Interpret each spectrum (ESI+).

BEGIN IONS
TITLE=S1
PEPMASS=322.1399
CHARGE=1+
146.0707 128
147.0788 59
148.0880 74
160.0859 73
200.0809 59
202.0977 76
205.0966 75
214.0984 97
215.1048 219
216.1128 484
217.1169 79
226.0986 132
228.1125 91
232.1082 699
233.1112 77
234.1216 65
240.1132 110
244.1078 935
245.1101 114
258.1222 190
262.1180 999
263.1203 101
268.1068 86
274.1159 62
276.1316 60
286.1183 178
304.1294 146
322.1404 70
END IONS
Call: Ion C15H20N3O5+, likely [M+H]+ of C15H19N3O5; structure open. Retention 118 s.
Fragment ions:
322.1404 precursor
304.1294 C15H18N3O4+
286.1183 C15H16N3O3+
268.1068 C15H14N3O2+
262.1180 C13H16N3O3+
258.1222 C14H16N3O2+
244.1078 C13H14N3O2+
240.1132 C14H14N3O+
232.1082 C12H14N3O2+
228.1125 C13H14N3O+
226.0986 C13H12N3O+
216.1128 C12H14N3O+
215.1048 C12H13N3O+•
214.0984 C12H12N3O+
205.0966 C11H13N2O2+
202.0977 C11H12N3O+
200.0809 C11H10N3O+
160.0859 C9H10N3+
146.0707 C8H8N3+

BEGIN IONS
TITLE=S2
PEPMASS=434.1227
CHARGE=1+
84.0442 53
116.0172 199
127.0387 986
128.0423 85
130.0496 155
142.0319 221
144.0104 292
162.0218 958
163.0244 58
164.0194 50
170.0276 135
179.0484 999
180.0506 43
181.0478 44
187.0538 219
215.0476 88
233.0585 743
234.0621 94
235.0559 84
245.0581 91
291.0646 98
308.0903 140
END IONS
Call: Ion C16H24N3O9S+, likely [M+H]+ of C16H23N3O9S; structure open. Likely class: Carboxylic acids and derivatives. Retention 74 s.
Fragment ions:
308.0903 C10H18N3O6S+
291.0646 C10H15N2O6S+
245.0581 C9H13N2O4S+
170.0276 C7H8NO2S+
164.0194 C4H6NO6+
162.0218 C5H8NO3S+
144.0104 C5H6NO2S+
142.0319 C6H8NOS+
130.0496 C5H8NO3+
127.0387 C6H7O3+
116.0172 C4H6NOS+
84.0442 C4H6NO+

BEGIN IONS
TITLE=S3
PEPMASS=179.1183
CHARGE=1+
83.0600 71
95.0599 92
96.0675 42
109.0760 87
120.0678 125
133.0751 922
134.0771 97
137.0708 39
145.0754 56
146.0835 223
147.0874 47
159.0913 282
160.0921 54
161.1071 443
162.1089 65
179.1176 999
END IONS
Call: The ion is C10H15N2O+. Retention 48 s.
Fragment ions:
179.1176 precursor
161.1071 C10H13N2+
146.0835 C9H10N2+•
145.0754 C9H9N2+
137.0708 C7H9N2O+
133.0751 C8H9N2+
120.0678 C7H8N2+•
109.0760 C6H9N2+
95.0599 C5H7N2+
83.0600 C4H7N2+

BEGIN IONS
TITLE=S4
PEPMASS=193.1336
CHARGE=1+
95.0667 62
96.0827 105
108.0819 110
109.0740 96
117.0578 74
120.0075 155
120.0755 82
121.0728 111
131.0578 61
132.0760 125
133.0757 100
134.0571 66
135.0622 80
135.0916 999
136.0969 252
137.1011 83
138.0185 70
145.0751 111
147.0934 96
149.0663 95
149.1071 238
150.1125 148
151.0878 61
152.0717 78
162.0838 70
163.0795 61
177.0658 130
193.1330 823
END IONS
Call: Ion C11H17N2O+, likely [M+H]+ of C11H16N2O; structure open. Retention 75 s.
Fragment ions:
193.1330 precursor
149.1071 C9H13N2+
145.0751 C9H9N2+
135.0916 C8H11N2+
133.0757 C8H9N2+
108.0819 C7H10N+

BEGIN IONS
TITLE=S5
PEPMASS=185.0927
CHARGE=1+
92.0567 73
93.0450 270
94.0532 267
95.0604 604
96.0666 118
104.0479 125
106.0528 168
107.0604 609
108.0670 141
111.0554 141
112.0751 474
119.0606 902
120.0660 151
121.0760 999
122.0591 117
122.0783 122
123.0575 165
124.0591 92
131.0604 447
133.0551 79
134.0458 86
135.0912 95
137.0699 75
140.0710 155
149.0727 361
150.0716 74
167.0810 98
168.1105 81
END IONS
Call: Ion C8H13N2O3+, likely [M+H]+ of C8H12N2O3; structure open. Likely class: Diazines. Retention 39 s.
Candidates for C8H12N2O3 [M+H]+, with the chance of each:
0.49 4-pyrazin-2-ylbutane-1,2,3-triol, OCC(O)C(O)Cc1cnccn1
0.04 3-[3-(hydroxymethyl)pyrazin-2-yl]propane-1,2-diol, OCc1nccnc1CC(O)CO
0.47 not listed
Fragment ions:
167.0810 C8H11N2O2+
140.0710 C7H10NO2+
137.0699 C7H9N2O+
131.0604 C8H7N2+
122.0591 C7H8NO+
121.0760 C7H9N2+
119.0606 C7H7N2+
112.0751 C6H10NO+
111.0554 C5H7N2O+
108.0670 C6H8N2+•
107.0604 C6H7N2+
106.0528 C6H6N2+•
95.0604 C5H7N2+
94.0532 C5H6N2+•
93.0450 C5H5N2+

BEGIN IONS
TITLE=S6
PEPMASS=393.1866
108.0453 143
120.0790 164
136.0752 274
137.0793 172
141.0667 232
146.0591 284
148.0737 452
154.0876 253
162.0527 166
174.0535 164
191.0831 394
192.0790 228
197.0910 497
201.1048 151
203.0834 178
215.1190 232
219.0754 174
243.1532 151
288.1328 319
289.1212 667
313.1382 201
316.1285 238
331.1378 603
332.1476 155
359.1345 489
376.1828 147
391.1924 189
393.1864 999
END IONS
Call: No annotation. Retention 143 s.

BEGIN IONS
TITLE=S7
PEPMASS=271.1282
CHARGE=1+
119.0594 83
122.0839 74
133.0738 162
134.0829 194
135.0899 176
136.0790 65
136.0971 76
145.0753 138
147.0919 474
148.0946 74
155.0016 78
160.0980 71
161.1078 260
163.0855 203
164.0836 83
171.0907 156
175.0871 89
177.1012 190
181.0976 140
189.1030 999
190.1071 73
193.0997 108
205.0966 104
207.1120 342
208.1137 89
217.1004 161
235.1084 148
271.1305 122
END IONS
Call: Ion C12H19N2O5+, likely [M+H]+ of C12H18N2O5; structure open. Retention 146 s.
Fragment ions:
271.1305 precursor
235.1084 C12H15N2O3+
207.1120 C11H15N2O2+
205.0966 C11H13N2O2+
189.1030 C11H13N2O+
181.0976 C9H13N2O2+
177.1012 C10H13N2O+
175.0871 C10H11N2O+
171.0907 C11H11N2+
163.0855 C9H11N2O+
161.1078 C10H13N2+
147.0919 C9H11N2+
145.0753 C9H9N2+
136.0971 C5H14NO3+
134.0829 C8H10N2+•
119.0594 C7H7N2+

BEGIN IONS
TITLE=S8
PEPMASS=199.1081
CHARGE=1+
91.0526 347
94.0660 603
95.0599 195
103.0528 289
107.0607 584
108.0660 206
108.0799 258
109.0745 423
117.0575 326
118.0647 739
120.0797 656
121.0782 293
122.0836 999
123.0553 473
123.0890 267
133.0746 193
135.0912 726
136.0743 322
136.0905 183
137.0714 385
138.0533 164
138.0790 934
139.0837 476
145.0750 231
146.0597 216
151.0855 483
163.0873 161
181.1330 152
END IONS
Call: Ion C9H15N2O3+, likely [M+H]+ of C9H14N2O3; structure open. Retention 45 s.
Fragment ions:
163.0873 C9H11N2O+
151.0855 C8H11N2O+
146.0597 C9H8NO+
145.0750 C9H9N2+
138.0790 C7H10N2O+•
137.0714 C7H9N2O+
136.0743 C8H10NO+
135.0912 C8H11N2+
123.0553 C6H7N2O+
122.0836 C7H10N2+•
120.0797 C8H10N+
118.0647 C8H8N+
117.0575 C8H7N+•
108.0799 C7H10N+
107.0607 C6H7N2+
95.0599 C5H7N2+
94.0660 C6H8N+

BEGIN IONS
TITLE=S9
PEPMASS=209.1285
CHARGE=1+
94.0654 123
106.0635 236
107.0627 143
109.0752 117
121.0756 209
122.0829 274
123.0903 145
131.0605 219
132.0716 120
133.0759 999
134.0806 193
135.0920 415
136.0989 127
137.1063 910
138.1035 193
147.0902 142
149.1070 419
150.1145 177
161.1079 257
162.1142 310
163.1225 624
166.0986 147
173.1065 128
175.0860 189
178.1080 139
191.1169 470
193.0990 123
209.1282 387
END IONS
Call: The ion is C11H17N2O2+. Retention 41 s.
Fragment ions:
209.1282 precursor
191.1169 C11H15N2O+
175.0860 C10H11N2O+
173.1065 C11H13N2+
166.0986 C10H14O2+•
163.1225 C10H15N2+
162.1142 C10H14N2+•
161.1079 C10H13N2+
150.1145 C9H14N2+•
149.1070 C9H13N2+
137.1063 C8H13N2+
136.0989 C8H12N2+•
135.0920 C8H11N2+
133.0759 C8H9N2+
131.0605 C8H7N2+
122.0829 C7H10N2+•
121.0756 C7H9N2+
109.0752 C6H9N2+
94.0654 C6H8N+

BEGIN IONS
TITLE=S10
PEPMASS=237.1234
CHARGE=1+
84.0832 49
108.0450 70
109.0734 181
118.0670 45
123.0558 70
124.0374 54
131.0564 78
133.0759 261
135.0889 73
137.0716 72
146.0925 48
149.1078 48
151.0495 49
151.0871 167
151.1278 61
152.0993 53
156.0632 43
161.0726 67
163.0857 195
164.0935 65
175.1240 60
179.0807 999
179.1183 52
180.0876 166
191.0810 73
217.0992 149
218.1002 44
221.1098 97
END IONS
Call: Ion formula probably C12H17N2O3+. Retention 106 s.
Fragment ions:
191.0810 C10H11N2O2+
179.1183 C10H15N2O+
179.0807 C9H11N2O2+
175.1240 C11H15N2+
163.0857 C9H11N2O+
151.0871 C8H11N2O+
151.0495 C7H7N2O2+
149.1078 C9H13N2+
137.0716 C7H9N2O+
133.0759 C8H9N2+
123.0558 C6H7N2O+
108.0450 C6H6NO+

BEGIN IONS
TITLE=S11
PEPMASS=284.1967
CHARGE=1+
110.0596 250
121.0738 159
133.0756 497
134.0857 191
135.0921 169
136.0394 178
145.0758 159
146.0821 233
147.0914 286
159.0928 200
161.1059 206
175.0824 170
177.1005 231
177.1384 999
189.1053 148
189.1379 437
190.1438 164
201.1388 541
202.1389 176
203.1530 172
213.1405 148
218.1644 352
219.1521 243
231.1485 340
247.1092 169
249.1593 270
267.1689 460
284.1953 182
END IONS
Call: Ion C14H26N3O3+, likely [M+H]+ of C14H25N3O3; structure open. Likely class: Diazines. Retention 79 s.
Fragment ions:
284.1953 precursor
267.1689 C14H23N2O3+
249.1593 C14H21N2O2+
231.1485 C14H19N2O+
218.1644 C13H20N3+
203.1530 C13H19N2+
201.1388 C13H17N2+
189.1379 C12H17N2+
177.1384 C11H17N2+
147.0914 C9H11N2+
146.0821 C6H12NO3+
145.0758 C9H9N2+
136.0394 C7H6NO2+
135.0921 C8H11N2+
133.0756 C8H9N2+
110.0596 C6H8NO+

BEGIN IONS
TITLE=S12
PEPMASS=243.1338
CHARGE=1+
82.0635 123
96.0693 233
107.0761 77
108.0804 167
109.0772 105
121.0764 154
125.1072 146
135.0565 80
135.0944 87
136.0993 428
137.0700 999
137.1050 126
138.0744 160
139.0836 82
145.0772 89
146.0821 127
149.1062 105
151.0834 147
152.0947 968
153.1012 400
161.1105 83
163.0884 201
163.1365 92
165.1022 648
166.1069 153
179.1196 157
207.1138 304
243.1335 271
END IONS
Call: Ion C11H19N2O4+, likely [M+H]+ of C11H18N2O4; structure open. Likely class: Diazines. Retention 136 s.
Fragment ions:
243.1335 precursor
207.1138 C11H15N2O2+
165.1022 C9H13N2O+
153.1012 C8H13N2O+
152.0947 C8H12N2O+•
149.1062 C9H13N2+
146.0821 C6H12NO3+
137.0700 C7H9N2O+
136.0993 C8H12N2+•
125.1072 C7H13N2+
121.0764 C7H9N2+
109.0772 C6H9N2+
108.0804 C7H10N+

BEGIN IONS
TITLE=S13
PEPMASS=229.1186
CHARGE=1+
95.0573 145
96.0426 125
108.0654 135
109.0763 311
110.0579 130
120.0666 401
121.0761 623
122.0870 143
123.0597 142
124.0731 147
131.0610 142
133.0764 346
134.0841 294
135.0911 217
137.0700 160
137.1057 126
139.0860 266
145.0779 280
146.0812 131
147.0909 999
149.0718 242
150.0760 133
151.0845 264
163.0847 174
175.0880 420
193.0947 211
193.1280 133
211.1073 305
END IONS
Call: Ion C10H17N2O4+, likely [M+H]+ of C10H16N2O4; structure open. Retention 47 s.
Fragment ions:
211.1073 C10H15N2O3+
150.0760 C5H12NO4+
149.0718 C8H9N2O+
147.0909 C9H11N2+
139.0860 C7H11N2O+
137.0700 C7H9N2O+
135.0911 C8H11N2+
134.0841 C8H10N2+•
133.0764 C8H9N2+
131.0610 C8H7N2+
121.0761 C7H9N2+
120.0666 C4H10NO3+
109.0763 C6H9N2+
108.0654 C3H10NO3+

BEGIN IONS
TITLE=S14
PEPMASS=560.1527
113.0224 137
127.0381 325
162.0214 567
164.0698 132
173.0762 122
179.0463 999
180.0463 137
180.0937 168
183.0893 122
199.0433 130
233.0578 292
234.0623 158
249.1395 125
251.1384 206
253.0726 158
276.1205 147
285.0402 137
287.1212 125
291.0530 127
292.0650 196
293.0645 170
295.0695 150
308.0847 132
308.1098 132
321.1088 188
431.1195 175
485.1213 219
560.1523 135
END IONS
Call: Unassigned. Retention 132 s.

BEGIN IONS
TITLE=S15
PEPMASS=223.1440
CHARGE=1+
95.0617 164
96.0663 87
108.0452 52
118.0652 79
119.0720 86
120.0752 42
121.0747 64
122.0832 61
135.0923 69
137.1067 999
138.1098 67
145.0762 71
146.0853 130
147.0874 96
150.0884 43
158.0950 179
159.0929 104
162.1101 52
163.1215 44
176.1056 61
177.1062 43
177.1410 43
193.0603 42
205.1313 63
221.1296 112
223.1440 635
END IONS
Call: The ion is C12H19N2O2+. Retention 80 s.
Fragment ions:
223.1440 precursor
176.1056 C11H14NO+
145.0762 C9H9N2+
137.1067 C8H13N2+
135.0923 C8H11N2+
121.0747 C7H9N2+
118.0652 C8H8N+
108.0452 C6H6NO+

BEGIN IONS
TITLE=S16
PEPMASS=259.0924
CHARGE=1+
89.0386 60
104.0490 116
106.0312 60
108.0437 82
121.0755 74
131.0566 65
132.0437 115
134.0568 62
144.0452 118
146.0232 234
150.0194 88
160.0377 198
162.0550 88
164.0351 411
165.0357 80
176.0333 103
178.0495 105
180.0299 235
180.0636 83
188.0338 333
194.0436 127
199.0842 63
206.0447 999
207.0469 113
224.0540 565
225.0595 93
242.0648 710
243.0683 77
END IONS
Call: Ion C10H15N2O6+, likely [M+NH4]+ of C10H11NO6; structure open. Retention 75 s.
Fragment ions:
242.0648 C10H12NO6+
224.0540 C10H10NO5+
206.0447 C10H8NO4+
194.0436 C9H8NO4+
188.0338 C10H6NO3+
180.0299 C8H6NO4+
178.0495 C9H8NO3+
176.0333 C9H6NO3+
164.0351 C8H6NO3+
162.0550 C9H8NO2+
150.0194 C7H4NO3+
144.0452 C9H6NO+
132.0437 C8H6NO+
121.0755 C7H9N2+
108.0437 C6H6NO+
104.0490 C7H6N+
89.0386 C7H5+

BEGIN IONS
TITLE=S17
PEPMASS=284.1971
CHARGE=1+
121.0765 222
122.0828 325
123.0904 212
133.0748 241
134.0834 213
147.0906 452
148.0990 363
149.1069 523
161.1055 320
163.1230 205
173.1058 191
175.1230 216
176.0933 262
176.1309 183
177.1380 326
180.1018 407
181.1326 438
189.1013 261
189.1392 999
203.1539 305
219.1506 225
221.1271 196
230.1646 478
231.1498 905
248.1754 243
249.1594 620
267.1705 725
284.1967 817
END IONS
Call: Ion C14H26N3O3+, likely [M+H]+ of C14H25N3O3; structure open. Likely class: Diazines. Retention 106 s.
Fragment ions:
284.1967 precursor
267.1705 C14H23N2O3+
249.1594 C14H21N2O2+
248.1754 C14H22N3O+
231.1498 C14H19N2O+
230.1646 C14H20N3+
221.1271 C12H17N2O2+
219.1506 C13H19N2O+
203.1539 C13H19N2+
189.1392 C12H17N2+
189.1013 C11H13N2O+
181.1326 C10H17N2O+
180.1018 C10H14NO2+
177.1380 C11H17N2+
176.1309 C11H16N2+•
175.1230 C11H15N2+
163.1230 C10H15N2+
149.1069 C9H13N2+
148.0990 C9H12N2+•
147.0906 C9H11N2+
134.0834 C8H10N2+•
133.0748 C8H9N2+
123.0904 C7H11N2+
122.0828 C7H10N2+•
121.0765 C7H9N2+

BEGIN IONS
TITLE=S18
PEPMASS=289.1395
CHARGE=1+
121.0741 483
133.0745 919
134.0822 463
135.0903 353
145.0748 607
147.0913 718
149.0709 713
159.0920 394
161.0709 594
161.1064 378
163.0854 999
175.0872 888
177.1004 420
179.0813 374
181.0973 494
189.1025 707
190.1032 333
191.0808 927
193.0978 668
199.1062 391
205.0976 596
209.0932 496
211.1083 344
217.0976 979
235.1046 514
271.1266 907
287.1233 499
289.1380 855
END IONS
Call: The ion is C12H21N2O6+. Likely class: Diazines. Retention 44 s.
Fragment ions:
289.1380 precursor
271.1266 C12H19N2O5+
217.0976 C12H13N2O2+
211.1083 C10H15N2O3+
209.0932 C10H13N2O3+
205.0976 C11H13N2O2+
199.1062 C9H15N2O3+
193.0978 C10H13N2O2+
191.0808 C10H11N2O2+
189.1025 C11H13N2O+
181.0973 C9H13N2O2+
179.0813 C9H11N2O2+
175.0872 C10H11N2O+
163.0854 C9H11N2O+
161.1064 C10H13N2+
161.0709 C9H9N2O+
159.0920 C10H11N2+
149.0709 C8H9N2O+
147.0913 C9H11N2+
145.0748 C9H9N2+
134.0822 C5H12NO3+

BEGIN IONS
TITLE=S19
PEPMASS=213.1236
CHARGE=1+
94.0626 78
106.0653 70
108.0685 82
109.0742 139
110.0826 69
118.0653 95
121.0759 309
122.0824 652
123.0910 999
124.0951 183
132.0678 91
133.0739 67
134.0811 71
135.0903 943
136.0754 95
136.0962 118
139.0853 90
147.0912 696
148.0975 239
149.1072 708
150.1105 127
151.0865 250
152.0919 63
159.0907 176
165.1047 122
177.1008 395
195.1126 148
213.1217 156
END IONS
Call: Ion C10H17N2O3+, likely [M+H]+ of C10H16N2O3; structure open. Likely class: Diazines. Retention 101 s.
Candidates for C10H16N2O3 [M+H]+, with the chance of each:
0.13 4-(5,6-dimethylpyrazin-2-yl)butane-1,2,3-triol, Cc1ncc(CC(O)C(O)CO)nc1C
0.06 Cc1cnc(C)c(CC(O)C(O)CO)n1 (in silico)
0.03 Cc1cnc(CC(O)C(O)CO)c(C)n1 (in silico)
0.78 not listed
Fragment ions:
213.1217 precursor
195.1126 C10H15N2O2+
177.1008 C10H13N2O+
159.0907 C10H11N2+
151.0865 C8H11N2O+
149.1072 C9H13N2+
147.0912 C9H11N2+
139.0853 C7H11N2O+
136.0754 C8H10NO+
134.0811 C5H12NO3+
123.0910 C7H11N2+
121.0759 C7H9N2+
118.0653 C8H8N+
106.0653 C7H8N+

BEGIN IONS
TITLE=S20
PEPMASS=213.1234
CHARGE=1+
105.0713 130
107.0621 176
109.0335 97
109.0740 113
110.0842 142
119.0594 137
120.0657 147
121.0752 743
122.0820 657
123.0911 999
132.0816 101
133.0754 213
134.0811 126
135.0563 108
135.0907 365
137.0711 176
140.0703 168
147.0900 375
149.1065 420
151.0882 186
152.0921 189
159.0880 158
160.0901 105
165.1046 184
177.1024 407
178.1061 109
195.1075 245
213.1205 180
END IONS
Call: Ion C10H17N2O3+, likely [M+H]+ of C10H16N2O3; structure open. Likely class: Diazines. Retention 80 s.
Candidates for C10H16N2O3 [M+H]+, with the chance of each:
0.13 4-(5,6-dimethylpyrazin-2-yl)butane-1,2,3-triol, Cc1ncc(CC(O)C(O)CO)nc1C
0.06 Cc1cnc(C)c(CC(O)C(O)CO)n1 (in silico)
0.03 Cc1cnc(CC(O)C(O)CO)c(C)n1 (in silico)
0.78 not listed
Fragment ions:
177.1024 C10H13N2O+
149.1065 C9H13N2+
140.0703 C7H10NO2+
137.0711 C7H9N2O+
135.0907 C8H11N2+
135.0563 C7H7N2O+
134.0811 C5H12NO3+
133.0754 C8H9N2+
132.0816 C9H10N+
123.0911 C7H11N2+
122.0820 C4H12NO3+
121.0752 C7H9N2+
120.0657 C4H10NO3+
119.0594 C7H7N2+

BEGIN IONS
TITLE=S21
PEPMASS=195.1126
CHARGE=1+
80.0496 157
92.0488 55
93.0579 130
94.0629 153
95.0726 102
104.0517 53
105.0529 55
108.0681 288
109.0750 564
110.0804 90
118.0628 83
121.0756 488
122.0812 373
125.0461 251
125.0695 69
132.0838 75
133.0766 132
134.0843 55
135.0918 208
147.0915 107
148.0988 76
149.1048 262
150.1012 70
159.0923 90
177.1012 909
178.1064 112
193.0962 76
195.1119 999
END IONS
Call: Ion C10H15N2O2+, likely [M+H]+ of C10H14N2O2; structure open. Likely class: Carboxylic acids and derivatives. Retention 94 s.
Fragment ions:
195.1119 precursor
177.1012 C10H13N2O+
159.0923 C10H11N2+
147.0915 C9H11N2+
135.0918 C8H11N2+
133.0766 C8H9N2+
125.0461 C6H7NO2+•
121.0756 C7H9N2+
109.0750 C6H9N2+
108.0681 C6H8N2+•
93.0579 C6H7N+•
92.0488 C6H6N+
80.0496 C5H6N+

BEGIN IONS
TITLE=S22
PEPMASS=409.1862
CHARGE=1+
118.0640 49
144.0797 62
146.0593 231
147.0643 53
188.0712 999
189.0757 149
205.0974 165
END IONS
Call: The ion is C22H25N4O4+. Likely class: Indoles and derivatives. Retention 118 s.
Candidates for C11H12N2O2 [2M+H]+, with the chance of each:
0.30 Tryptophan, NC(Cc1c[nH]c2ccccc12)C(=O)O
0.70 not listed
Fragment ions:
205.0974 C11H13N2O2+
188.0712 C11H10NO2+
146.0593 C9H8NO+
144.0797 C10H10N+
118.0640 C8H8N+

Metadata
Sample origin: Solanum tuberosum
Acquired on: maXis Impact
Preparation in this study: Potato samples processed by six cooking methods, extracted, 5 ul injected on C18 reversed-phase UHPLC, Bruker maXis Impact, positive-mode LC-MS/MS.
Flesh color: White
Method: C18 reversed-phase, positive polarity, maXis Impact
Treatment: Chips
Strain: Atlantic
Material: potato tuber
Dataset: Potato Metabolites - C18-LC-MS/MS - Positive Polarity
Accession: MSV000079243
